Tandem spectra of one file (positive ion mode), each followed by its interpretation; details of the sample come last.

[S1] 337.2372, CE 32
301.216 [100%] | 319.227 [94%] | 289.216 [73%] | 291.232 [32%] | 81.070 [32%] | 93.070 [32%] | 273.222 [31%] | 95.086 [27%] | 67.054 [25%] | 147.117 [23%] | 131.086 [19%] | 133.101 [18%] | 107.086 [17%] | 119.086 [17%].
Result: Composition C20H33O4+; not identified further. Retention 12.1 min.
Peak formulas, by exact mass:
- 319.227 C20H31O3+
- 301.216 C20H29O2+
- 291.232 C19H31O2+
- 289.216 C19H29O2+
- 273.222 C19H29O+
- 147.117 C11H15+
- 133.101 C10H13+
- 131.086 C10H11+
- 119.086 C9H11+
- 107.086 C8H11+
- 95.086 C7H11+
- 93.070 C7H9+
- 81.070 C6H9+
- 67.054 C5H7+

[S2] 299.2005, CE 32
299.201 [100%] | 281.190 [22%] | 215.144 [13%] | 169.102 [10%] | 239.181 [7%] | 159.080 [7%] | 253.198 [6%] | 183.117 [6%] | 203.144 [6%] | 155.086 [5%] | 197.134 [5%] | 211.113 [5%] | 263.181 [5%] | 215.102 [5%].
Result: Composition C20H27O2+; not identified further. Possibly formed in the source. Retention 12.2 min.
Peak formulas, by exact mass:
- 299.201 precursor
- 281.190 C20H25O+
- 263.181 C20H23+
- 215.144 C15H19O+
- 203.144 C14H19O+
- 183.117 C14H15+
- 169.102 C13H13+
- 159.080 C11H11O+
- 155.086 C12H11+

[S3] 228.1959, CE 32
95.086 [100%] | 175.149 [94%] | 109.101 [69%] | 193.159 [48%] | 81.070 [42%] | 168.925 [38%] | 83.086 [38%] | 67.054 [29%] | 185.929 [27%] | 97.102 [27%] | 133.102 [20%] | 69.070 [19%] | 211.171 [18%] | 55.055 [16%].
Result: Composition C13H26NO2+; not identified further. Retention 12.0 min.
Peak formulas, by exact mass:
- 193.159 C13H21O+
- 175.149 C13H19+
- 133.102 C10H13+
- 109.101 C8H13+
- 97.102 C7H13+
- 95.086 C7H11+
- 83.086 C6H11+
- 81.070 C6H9+
- 69.070 C5H9+
- 67.054 C5H7+
- 55.055 C4H7+

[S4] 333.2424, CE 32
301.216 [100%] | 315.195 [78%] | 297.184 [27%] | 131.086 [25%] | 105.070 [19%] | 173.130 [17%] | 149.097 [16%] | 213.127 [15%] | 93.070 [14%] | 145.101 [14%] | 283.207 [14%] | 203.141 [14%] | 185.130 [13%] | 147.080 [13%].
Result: Composition C21H33O3+; not identified further. Retention 12.1 min.
Peak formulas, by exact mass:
- 301.216 C20H29O2+
- 149.097 C10H13O+
- 147.080 C10H11O+
- 145.101 C11H13+
- 131.086 C10H11+
- 105.070 C8H9+
- 93.070 C7H9+
Possible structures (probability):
- CCCCCC(O)C=CC1C(=O)C=CC1CCCCCCC(=O)OC as [M+H-H2O]+ (0.20)
- CCCCCC=CC=C1C=CC(=O)C1CCCCCCC(=O)OC as [M+H]+ (in silico) (0.05)
- Prostaglandin A1 methyl ester, CCCCCC(O)C=CC1C=CC(=O)C1CCCCCCC(=O)OC as [M+H-H2O]+ (0.03)
- something else (0.72)

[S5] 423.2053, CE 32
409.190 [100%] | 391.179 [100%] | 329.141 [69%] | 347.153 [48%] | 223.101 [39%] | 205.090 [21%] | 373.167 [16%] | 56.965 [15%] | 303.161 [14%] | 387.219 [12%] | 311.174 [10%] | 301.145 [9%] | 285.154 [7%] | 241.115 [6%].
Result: No confident match or formula. Retention 12.1 min.

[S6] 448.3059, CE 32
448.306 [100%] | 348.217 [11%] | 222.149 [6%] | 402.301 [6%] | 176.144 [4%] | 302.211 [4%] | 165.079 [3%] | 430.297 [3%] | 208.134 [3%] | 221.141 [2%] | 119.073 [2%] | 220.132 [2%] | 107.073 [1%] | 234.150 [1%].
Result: Composition C26H42NO5+; not identified further. Retention 12.0 min.
Peak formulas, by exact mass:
- 448.306 precursor
- 430.297 C26H40NO4+
- 402.301 C25H40NO3+
- 348.217 C20H30NO4+
- 302.211 C19H28NO2+
- 222.149 C13H20NO2+
- 208.134 C12H18NO2+
- 176.144 C12H18N+
- 165.079 C9H11NO2+•
- 119.073 C8H9N+•
- 107.073 C7H9N+•

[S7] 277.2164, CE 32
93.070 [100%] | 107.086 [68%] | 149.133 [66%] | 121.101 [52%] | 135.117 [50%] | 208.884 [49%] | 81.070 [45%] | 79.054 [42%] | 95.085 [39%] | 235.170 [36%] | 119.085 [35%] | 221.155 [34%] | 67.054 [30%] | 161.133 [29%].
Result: Composition C18H29O2+; not identified further. Retention 12.1 min.
Peak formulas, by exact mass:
- 235.170 C15H23O2+
- 161.133 C12H17+
- 149.133 C11H17+
- 135.117 C10H15+
- 121.101 C9H13+
- 119.085 C9H11+
- 107.086 C8H11+
- 95.085 C7H11+
- 93.070 C7H9+
- 81.070 C6H9+
- 79.054 C6H7+
- 67.054 C5H7+

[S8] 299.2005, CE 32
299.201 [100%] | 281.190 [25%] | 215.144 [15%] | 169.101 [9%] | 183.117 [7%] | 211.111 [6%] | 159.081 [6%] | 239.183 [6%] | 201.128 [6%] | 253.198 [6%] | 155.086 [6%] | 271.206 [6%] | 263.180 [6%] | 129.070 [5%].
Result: Composition C20H27O2+; not identified further. Possibly formed in the source. Retention 12.2 min.
Peak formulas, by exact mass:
- 299.201 precursor
- 281.190 C20H25O+
- 271.206 C19H27O+
- 263.180 C20H23+
- 215.144 C15H19O+
- 201.128 C14H17O+
- 183.117 C14H15+
- 169.101 C13H13+
- 159.081 C11H11O+
- 155.086 C12H11+
- 129.070 C10H9+

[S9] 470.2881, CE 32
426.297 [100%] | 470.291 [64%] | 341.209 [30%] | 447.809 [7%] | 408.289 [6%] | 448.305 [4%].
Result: Composition C26H41NNaO5+; not identified further. Another ion of the same compound would help confirm this. Retention 12.0 min.
Peak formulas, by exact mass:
- 470.291 precursor
- 426.297 C25H41NNaO3+
- 408.289 C25H39NNaO2+
- 341.209 C20H30NaO3+

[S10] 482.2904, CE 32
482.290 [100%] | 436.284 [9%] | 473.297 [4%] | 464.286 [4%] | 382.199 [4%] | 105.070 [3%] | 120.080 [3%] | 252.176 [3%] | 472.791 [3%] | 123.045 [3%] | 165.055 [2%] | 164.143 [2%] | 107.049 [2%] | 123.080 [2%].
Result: Composition C29H40NO5+; not identified further. Retention 12.0 min.
Peak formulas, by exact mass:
- 482.290 precursor
- 436.284 C28H38NO3+
- 252.176 C18H22N+
- 165.055 C9H9O3+
- 164.143 C11H18N+
- 123.080 C8H11O+
- 123.045 C7H7O2+
- 120.080 C8H10N+
- 107.049 C7H7O+
- 105.070 C8H9+

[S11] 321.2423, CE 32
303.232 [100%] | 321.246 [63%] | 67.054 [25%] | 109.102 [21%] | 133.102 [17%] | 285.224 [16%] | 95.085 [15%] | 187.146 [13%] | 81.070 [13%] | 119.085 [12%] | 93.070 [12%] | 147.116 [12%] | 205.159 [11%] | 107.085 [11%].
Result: Unassigned. Retention 12.0 min.

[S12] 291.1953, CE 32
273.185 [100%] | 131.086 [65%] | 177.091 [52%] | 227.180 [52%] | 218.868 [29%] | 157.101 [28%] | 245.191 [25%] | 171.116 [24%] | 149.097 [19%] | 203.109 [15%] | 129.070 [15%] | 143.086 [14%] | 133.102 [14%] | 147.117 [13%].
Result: Composition C18H27O3+; not identified further. Retention 12.1 min.
Peak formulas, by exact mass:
- 273.185 C18H25O2+
- 245.191 C17H25O+
- 227.180 C17H23+
- 177.091 C11H13O2+
- 171.116 C13H15+
- 157.101 C12H13+
- 149.097 C10H13O+
- 147.117 C11H15+
- 143.086 C11H11+
- 133.102 C10H13+
- 131.086 C10H11+
- 129.070 C10H9+

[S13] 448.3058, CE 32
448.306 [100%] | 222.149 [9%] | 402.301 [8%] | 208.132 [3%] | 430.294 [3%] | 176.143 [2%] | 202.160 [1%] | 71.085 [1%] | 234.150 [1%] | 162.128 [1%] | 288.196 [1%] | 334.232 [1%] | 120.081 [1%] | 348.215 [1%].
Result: Composition C26H42NO5+; not identified further. Retention 12.0 min.
Peak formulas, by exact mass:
- 448.306 precursor
- 430.294 C26H40NO4+
- 402.301 C25H40NO3+
- 288.196 C18H26NO2+
- 234.150 C14H20NO2+
- 222.149 C13H20NO2+
- 176.143 C12H18N+
- 162.128 C11H16N+
- 120.081 C8H10N+
- 71.085 C5H11+

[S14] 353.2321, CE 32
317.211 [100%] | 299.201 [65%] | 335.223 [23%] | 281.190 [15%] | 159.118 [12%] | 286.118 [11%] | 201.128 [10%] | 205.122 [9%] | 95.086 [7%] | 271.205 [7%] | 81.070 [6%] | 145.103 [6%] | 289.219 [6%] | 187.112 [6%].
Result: Likely formula C20H32O5 ([M+H]+, ion C20H33O5+). Retention 11.9 min.
Peak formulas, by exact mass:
- 317.211 C20H29O3+
- 299.201 C20H27O2+
- 281.190 C20H25O+
- 271.205 C19H27O+
- 205.122 C13H17O2+
- 187.112 C13H15O+
- 95.086 C7H11+
- 81.070 C6H9+
Possible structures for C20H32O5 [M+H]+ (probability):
- 15-keto Prostaglandin E1, CCCCCC(=O)C=CC1C(O)CC(=O)C1CCCCCCC(=O)O (0.15)
- 20-hydroxy prostaglandin A1, O=C(O)CCCCCCC1C(=O)C=CC1C=CC(O)CCCCCO (0.08)
- something else (0.77)

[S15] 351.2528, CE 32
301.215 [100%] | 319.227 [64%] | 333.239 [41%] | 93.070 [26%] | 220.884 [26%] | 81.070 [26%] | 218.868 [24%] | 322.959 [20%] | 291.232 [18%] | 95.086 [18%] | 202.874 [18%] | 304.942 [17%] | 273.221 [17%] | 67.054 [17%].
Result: Composition C21H35O4+; not identified further. Retention 12.1 min.
Peak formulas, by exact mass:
- 319.227 C20H31O3+
- 301.215 C20H29O2+
- 291.232 C19H31O2+
- 273.221 C19H29O+
- 95.086 C7H11+
- 93.070 C7H9+
- 81.070 C6H9+
- 67.054 C5H7+

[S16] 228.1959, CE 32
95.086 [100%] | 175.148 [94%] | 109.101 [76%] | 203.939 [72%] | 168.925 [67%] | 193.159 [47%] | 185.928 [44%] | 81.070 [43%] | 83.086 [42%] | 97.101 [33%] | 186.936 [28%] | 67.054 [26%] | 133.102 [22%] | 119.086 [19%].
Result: Composition C13H26NO2+; not identified further. Retention 12.0 min.
Peak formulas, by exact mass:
- 193.159 C13H21O+
- 175.148 C13H19+
- 133.102 C10H13+
- 119.086 C9H11+
- 109.101 C8H13+
- 97.101 C7H13+
- 95.086 C7H11+
- 83.086 C6H11+
- 81.070 C6H9+
- 67.054 C5H7+

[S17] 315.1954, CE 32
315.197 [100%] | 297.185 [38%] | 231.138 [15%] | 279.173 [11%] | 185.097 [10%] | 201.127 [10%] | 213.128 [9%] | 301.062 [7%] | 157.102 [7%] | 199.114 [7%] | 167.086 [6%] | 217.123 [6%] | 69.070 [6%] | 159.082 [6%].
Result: Composition C20H27O3+; not identified further. Retention 12.1 min.
Peak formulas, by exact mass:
- 315.197 precursor
- 297.185 C20H25O2+
- 231.138 C15H19O2+
- 217.123 C14H17O2+
- 213.128 C15H17O+
- 201.127 C14H17O+
- 185.097 C13H13O+
- 167.086 C13H11+
- 159.082 C11H11O+
- 157.102 C12H13+
- 69.070 C5H9+

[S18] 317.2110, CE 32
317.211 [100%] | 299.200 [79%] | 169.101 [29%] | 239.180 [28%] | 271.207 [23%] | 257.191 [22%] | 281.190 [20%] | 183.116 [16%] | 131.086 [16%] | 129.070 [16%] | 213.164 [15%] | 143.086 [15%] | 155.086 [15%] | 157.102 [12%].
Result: Composition C20H29O3+; not identified further. Retention 12.0 min.
Peak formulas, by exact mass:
- 317.211 precursor
- 299.200 C20H27O2+
- 281.190 C20H25O+
- 239.180 C18H23+
- 213.164 C16H21+
- 169.101 C13H13+
- 157.102 C12H13+
- 155.086 C12H11+
- 143.086 C11H11+
- 131.086 C10H11+
- 129.070 C10H9+

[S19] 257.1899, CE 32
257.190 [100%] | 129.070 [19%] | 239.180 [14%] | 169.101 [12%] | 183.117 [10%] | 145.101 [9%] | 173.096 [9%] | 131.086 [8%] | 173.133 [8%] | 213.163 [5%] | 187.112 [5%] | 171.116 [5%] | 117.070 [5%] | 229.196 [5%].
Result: Composition C18H25O+; not identified further. Retention 12.2 min.
Peak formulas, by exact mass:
- 257.190 precursor
- 239.180 C18H23+
- 229.196 C17H25+
- 213.163 C16H21+
- 187.112 C13H15O+
- 183.117 C14H15+
- 173.133 C13H17+
- 173.096 C12H13O+
- 171.116 C13H15+
- 169.101 C13H13+
- 145.101 C11H13+
- 131.086 C10H11+
- 129.070 C10H9+
- 117.070 C9H9+

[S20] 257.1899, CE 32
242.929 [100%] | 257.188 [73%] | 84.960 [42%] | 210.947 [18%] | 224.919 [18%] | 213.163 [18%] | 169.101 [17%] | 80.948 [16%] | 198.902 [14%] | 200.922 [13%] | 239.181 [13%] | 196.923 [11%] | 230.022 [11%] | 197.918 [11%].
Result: Unknown. Retention 12.1 min.

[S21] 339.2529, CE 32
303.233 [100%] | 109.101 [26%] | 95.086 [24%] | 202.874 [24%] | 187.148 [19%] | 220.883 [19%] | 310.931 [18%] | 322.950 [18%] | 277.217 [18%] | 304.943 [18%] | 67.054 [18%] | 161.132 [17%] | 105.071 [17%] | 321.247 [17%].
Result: Composition C20H35O4+; not identified further. Retention 12.0 min.
Peak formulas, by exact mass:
- 303.233 C20H31O2+
- 277.217 C18H29O2+
- 161.132 C12H17+
- 109.101 C8H13+
- 105.071 C8H9+
- 95.086 C7H11+
- 67.054 C5H7+

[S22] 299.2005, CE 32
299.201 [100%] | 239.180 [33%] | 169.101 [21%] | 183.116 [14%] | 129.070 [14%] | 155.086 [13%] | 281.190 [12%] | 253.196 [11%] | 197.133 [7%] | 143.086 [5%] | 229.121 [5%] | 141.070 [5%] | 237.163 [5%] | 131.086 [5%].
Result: Composition C20H27O2+; not identified further. Co-elutes with S18, which gives this ion as a fragment: possibly formed in the source. Retention 12.1 min.
Peak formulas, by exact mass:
- 299.201 precursor
- 281.190 C20H25O+
- 253.196 C19H25+
- 239.180 C18H23+
- 237.163 C18H21+
- 197.133 C15H17+
- 183.116 C14H15+
- 169.101 C13H13+
- 155.086 C12H11+
- 143.086 C11H11+
- 141.070 C11H9+
- 131.086 C10H11+
- 129.070 C10H9+

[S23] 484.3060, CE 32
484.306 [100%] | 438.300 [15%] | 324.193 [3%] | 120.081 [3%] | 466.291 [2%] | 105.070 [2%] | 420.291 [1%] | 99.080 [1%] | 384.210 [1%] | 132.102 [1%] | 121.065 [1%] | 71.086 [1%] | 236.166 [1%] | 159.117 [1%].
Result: Likely formula C29H41NO5 ([M+H]+, ion C29H42NO5+). Retention 12.2 min.
Peak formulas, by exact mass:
- 484.306 precursor
- 438.300 C28H40NO3+
- 420.291 C28H38NO2+
- 324.193 C18H28O5+•
- 236.166 C14H22NO2+
- 159.117 C12H15+
- 132.102 C6H14NO2+
- 121.065 C8H9O+
- 120.081 C8H10N+
- 105.070 C8H9+
- 99.080 C6H11O+
- 71.086 C5H11+

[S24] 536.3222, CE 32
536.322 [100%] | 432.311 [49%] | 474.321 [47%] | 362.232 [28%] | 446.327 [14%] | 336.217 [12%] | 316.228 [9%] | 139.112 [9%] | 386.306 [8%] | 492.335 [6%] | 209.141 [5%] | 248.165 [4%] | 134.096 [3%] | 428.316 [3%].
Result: Ion formula probably C29H46NO8+. Another ion of the same compound would help confirm this. Retention 12.0 min.
Peak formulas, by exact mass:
- 536.322 precursor
- 474.321 C28H44NO5+
- 446.327 C27H44NO4+
- 432.311 C26H42NO4+
- 428.316 C27H42NO3+
- 386.306 C25H40NO2+
- 362.232 C21H32NO4+
- 336.217 C19H30NO4+
- 316.228 C20H30NO2+
- 248.165 C15H22NO2+
- 139.112 C9H15O+
- 134.096 C9H12N+

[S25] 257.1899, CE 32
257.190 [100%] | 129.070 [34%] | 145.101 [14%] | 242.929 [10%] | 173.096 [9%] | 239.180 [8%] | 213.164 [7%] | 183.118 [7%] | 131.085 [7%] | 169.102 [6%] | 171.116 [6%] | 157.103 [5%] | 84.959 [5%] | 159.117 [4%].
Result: Composition C18H25O+; not identified further. Retention 12.0 min.
Peak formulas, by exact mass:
- 257.190 precursor
- 239.180 C18H23+
- 213.164 C16H21+
- 173.096 C12H13O+
- 171.116 C13H15+
- 169.102 C13H13+
- 159.117 C12H15+
- 145.101 C11H13+
- 131.085 C10H11+
- 129.070 C10H9+

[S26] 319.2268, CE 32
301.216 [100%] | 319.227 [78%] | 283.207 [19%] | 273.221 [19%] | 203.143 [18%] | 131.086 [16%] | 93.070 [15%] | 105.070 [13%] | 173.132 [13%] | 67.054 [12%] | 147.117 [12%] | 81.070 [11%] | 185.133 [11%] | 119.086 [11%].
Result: Composition C20H31O3+; not identified further. Retention 12.1 min.
Peak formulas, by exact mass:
- 319.227 precursor
- 301.216 C20H29O2+
- 283.207 C20H27O+
- 273.221 C19H29O+
- 203.143 C14H19O+
- 185.133 C14H17+
- 173.132 C13H17+
- 147.117 C11H15+
- 131.086 C10H11+
- 119.086 C9H11+
- 105.070 C8H9+
- 93.070 C7H9+
- 81.070 C6H9+
- 67.054 C5H7+

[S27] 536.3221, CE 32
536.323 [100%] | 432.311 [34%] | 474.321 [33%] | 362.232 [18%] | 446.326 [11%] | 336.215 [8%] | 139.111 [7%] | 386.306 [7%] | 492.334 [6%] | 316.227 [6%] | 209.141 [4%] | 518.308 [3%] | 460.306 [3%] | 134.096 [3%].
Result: Ion formula probably C29H46NO8+. Another ion of the same compound would help confirm this. Retention 12.0 min.
Peak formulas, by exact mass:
- 536.323 precursor
- 492.334 C28H46NO6+
- 474.321 C28H44NO5+
- 460.306 C27H42NO5+
- 446.326 C27H44NO4+
- 432.311 C26H42NO4+
- 386.306 C25H40NO2+
- 362.232 C21H32NO4+
- 316.227 C20H30NO2+
- 209.141 C12H19NO2+•
- 139.111 C9H15O+
- 134.096 C9H12N+

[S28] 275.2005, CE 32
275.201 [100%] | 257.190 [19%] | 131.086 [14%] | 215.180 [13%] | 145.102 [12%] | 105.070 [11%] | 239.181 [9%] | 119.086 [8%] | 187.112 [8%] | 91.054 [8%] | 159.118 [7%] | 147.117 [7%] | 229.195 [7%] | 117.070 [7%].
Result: Composition C18H27O2+; not identified further. Retention 12.2 min.
Peak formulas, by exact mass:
- 275.201 precursor
- 257.190 C18H25O+
- 229.195 C17H25+
- 215.180 C16H23+
- 187.112 C13H15O+
- 159.118 C12H15+
- 147.117 C11H15+
- 145.102 C11H13+
- 131.086 C10H11+
- 119.086 C9H11+
- 117.070 C9H9+
- 105.070 C8H9+
- 91.054 C7H7+

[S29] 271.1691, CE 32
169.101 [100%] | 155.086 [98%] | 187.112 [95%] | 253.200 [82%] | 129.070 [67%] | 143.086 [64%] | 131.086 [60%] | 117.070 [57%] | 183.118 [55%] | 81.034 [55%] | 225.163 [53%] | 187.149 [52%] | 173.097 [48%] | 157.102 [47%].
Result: Composition C18H23O2+; not identified further. Retention 12.0 min.
Peak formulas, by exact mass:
- 225.163 C17H21+
- 187.112 C13H15O+
- 183.118 C14H15+
- 173.097 C12H13O+
- 169.101 C13H13+
- 157.102 C12H13+
- 155.086 C12H11+
- 143.086 C11H11+
- 131.086 C10H11+
- 129.070 C10H9+
- 117.070 C9H9+
- 81.034 C5H5O+

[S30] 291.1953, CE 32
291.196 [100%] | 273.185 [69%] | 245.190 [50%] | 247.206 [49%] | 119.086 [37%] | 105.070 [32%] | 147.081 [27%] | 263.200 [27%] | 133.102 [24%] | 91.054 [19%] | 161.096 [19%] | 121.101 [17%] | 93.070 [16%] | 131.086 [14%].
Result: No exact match. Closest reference: Prostaglandin A1, CCCCCC(O)C=CC1C=CC(=O)C1CCCCCCC(=O)O ([M+H-H2O]+ 319.2268), shifted by -28.0313 (-C2H4). That gives C18H27O3+. The formula is firmer than the structure. Retention 12.2 min.
Peak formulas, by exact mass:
- 291.196 precursor
- 273.185 C18H25O2+
- 245.190 C17H25O+
- 161.096 C11H13O+
- 147.081 C10H11O+
- 133.102 C10H13+
- 131.086 C10H11+
- 119.086 C9H11+
- 105.070 C8H9+
- 93.070 C7H9+
- 91.054 C7H7+

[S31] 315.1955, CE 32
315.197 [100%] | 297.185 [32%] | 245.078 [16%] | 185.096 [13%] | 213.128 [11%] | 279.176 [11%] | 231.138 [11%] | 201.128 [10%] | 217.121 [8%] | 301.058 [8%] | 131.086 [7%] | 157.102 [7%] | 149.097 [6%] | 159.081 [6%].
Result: Composition C20H27O3+; not identified further. Possibly formed in the source. Retention 12.1 min.
Peak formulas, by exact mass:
- 315.197 precursor
- 297.185 C20H25O2+
- 231.138 C15H19O2+
- 213.128 C15H17O+
- 201.128 C14H17O+
- 185.096 C13H13O+
- 159.081 C11H11O+
- 149.097 C10H13O+
- 131.086 C10H11+

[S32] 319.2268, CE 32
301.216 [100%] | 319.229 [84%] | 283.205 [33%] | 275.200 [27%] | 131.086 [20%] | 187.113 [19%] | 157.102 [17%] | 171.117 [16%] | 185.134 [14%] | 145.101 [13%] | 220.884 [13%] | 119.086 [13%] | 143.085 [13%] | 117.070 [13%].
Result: Composition C20H31O3+; not identified further. Retention 12.2 min.
Peak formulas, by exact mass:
- 319.229 precursor
- 301.216 C20H29O2+
- 283.205 C20H27O+
- 275.200 C18H27O2+
- 171.117 C13H15+
- 157.102 C12H13+
- 145.101 C11H13+
- 143.085 C11H11+
- 131.086 C10H11+
- 119.086 C9H11+
- 117.070 C9H9+

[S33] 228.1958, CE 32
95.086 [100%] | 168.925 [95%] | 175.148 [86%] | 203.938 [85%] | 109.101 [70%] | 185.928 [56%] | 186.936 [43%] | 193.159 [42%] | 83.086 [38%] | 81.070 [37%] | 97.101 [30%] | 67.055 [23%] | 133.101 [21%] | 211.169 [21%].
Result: Composition C13H26NO2+; not identified further. Retention 12.1 min.
Peak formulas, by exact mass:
- 211.169 C13H23O2+
- 193.159 C13H21O+
- 175.148 C13H19+
- 133.101 C10H13+
- 109.101 C8H13+
- 97.101 C7H13+
- 95.086 C7H11+
- 83.086 C6H11+
- 81.070 C6H9+
- 67.055 C5H7+

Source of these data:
Organism: Homo sapiens
Instrument: Thermo Q Exactive HF-X Orbitrap
This injection: material: seminal plasma; clinical group: low semen quality; birth outcome: Not-live birth; seminal quality: LSQ; chromatography: Reversed phase; Acquity UPLC HSS T3 C18 (100 x 2.1mm, 1.8um)
Dataset: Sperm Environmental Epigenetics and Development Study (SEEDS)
